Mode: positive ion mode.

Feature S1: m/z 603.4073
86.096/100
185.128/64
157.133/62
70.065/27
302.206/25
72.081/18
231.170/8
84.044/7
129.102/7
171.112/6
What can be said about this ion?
Composition C28H55N6O8+; not identified further. Observed at 3.7 min.
Peak formulas, by exact mass: 231.170: C11H23N2O3+; 185.128: C9H17N2O2+; 171.112: C8H15N2O2+; 157.133: C8H17N2O+; 129.102: C6H13N2O+; 86.096: C5H12N+; 84.044: C4H6NO+; 72.081: C4H10N+; 70.065: C4H8N+
Ranked candidates for C14H27N3O4 [2M+H]+: Ala-Leu-Val, CC(C)CC(NC(=O)C(C)N)C(=O)NC(C(=O)O)C(C)C: 0.15; other: 0.85

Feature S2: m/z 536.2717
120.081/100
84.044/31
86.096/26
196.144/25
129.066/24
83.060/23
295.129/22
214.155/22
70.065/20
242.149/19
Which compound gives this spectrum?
Likely formula C25H37N5O8 ([M+H]+, ion C25H38N5O8+). Class: Polypeptides. Observed at 3.9 min.
Peak formulas, by exact mass: 295.129: C14H19N2O5+; 242.149: C11H20N3O3+; 214.155: C10H20N3O2+; 196.144: C10H18N3O+; 129.066: C5H9N2O2+; 120.081: C8H10N+; 86.096: C5H12N+; 84.044: C4H6NO+; 83.060: C4H7N2+; 70.065: C4H8N+
Ranked candidates for C25H37N5O8 [M+H]+: CCC(C)C(NC(=O)C(N)CCC(N)=O)C(=O)NC(Cc1ccccc1)C(=O)NC(CCC(=O)O)C(=O)O (in silico): 0.20; other: 0.80

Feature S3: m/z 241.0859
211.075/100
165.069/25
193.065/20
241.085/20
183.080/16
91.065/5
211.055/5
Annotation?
Composition C15H13O3+; not identified further. Observed at 4.5 min.
Peak formulas, by exact mass: 241.085: precursor; 211.075: C14H11O2+; 193.065: C14H9O+; 183.080: C13H11O+; 165.069: C13H9+
Ranked candidates for C15H12O3 [M+H]+: 4-[(E)-2-(1,3-benzodioxol-5-yl)ethenyl]phenol, Oc1ccc(C=Cc2ccc3c(c2)OCO3)cc1: 0.11; other: 0.89

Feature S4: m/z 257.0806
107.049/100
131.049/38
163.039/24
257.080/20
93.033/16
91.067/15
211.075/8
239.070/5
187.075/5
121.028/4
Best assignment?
Likely formula C15H12O4 ([M+H]+, ion C15H13O4+). Observed at 4.7 min.
Peak formulas, by exact mass: 257.080: precursor; 239.070: C15H11O3+; 211.075: C14H11O2+; 187.075: C12H11O2+; 163.039: C9H7O3+; 131.049: C9H7O+; 121.028: C7H5O2+; 107.049: C7H7O+; 93.033: C6H5O+
Ranked candidates for C15H12O4 [M+H]+: 2-(4-hydroxyphenyl)-2H-chromene-5,7-diol, Oc1ccc(C2C=Cc3c(O)cc(O)cc3O2)cc1 (in silico): 0.06; 3-(4-hydroxyphenyl)-4H-chromene-5,7-diol, Oc1ccc(C2=COc3cc(O)cc(O)c3C2)cc1: 0.04; other: 0.90

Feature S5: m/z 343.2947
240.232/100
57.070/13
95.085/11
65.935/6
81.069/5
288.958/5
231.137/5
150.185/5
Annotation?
Composition C19H39N2O3+; not identified further. Class: Carboxylic acids and derivatives. Observed at 6.2 min.
Peak formulas, by exact mass: 240.232: C15H30NO+; 95.085: C7H11+; 81.069: C6H9+; 57.070: C4H9+

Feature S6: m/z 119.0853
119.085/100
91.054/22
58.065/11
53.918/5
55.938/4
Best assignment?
Composition C9H11+; not identified further. Possibly formed in the source. Observed at 6.8 min.
Peak formulas, by exact mass: 119.085: precursor; 91.054: C7H7+

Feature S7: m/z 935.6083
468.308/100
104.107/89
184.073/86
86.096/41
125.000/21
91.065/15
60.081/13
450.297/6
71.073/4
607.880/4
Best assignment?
Composition C44H93N2O14P2+; not identified further. Class: Glycerophospholipids. Observed at 7.0 min.
Peak formulas, by exact mass: 468.308: C22H47NO7P+; 450.297: C22H45NO6P+; 184.073: C5H15NO4P+; 125.000: C2H6O4P+; 104.107: C5H14NO+; 86.096: C5H12N+; 60.081: C3H10N+

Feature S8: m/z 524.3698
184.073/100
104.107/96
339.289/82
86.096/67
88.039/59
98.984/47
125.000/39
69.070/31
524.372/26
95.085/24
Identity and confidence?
Composition C26H55NO7P+; not identified further. Class: Glycerophospholipids. Observed at 9.0 min.
Peak formulas, by exact mass: 524.372: precursor; 339.289: C21H39O3+; 184.073: C5H15NO4P+; 125.000: C2H6O4P+; 104.107: C5H14NO+; 98.984: H4O4P+; 95.085: C7H11+; 88.039: C3H6NO2+; 86.096: C5H12N+; 69.070: C5H9+

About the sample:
Species: Mus musculus
MS platform: Q Exactive
Material: cecum
Extract: 70% methanol
Genotype: wild type
Data set: BAAT knockout mouse metabolome
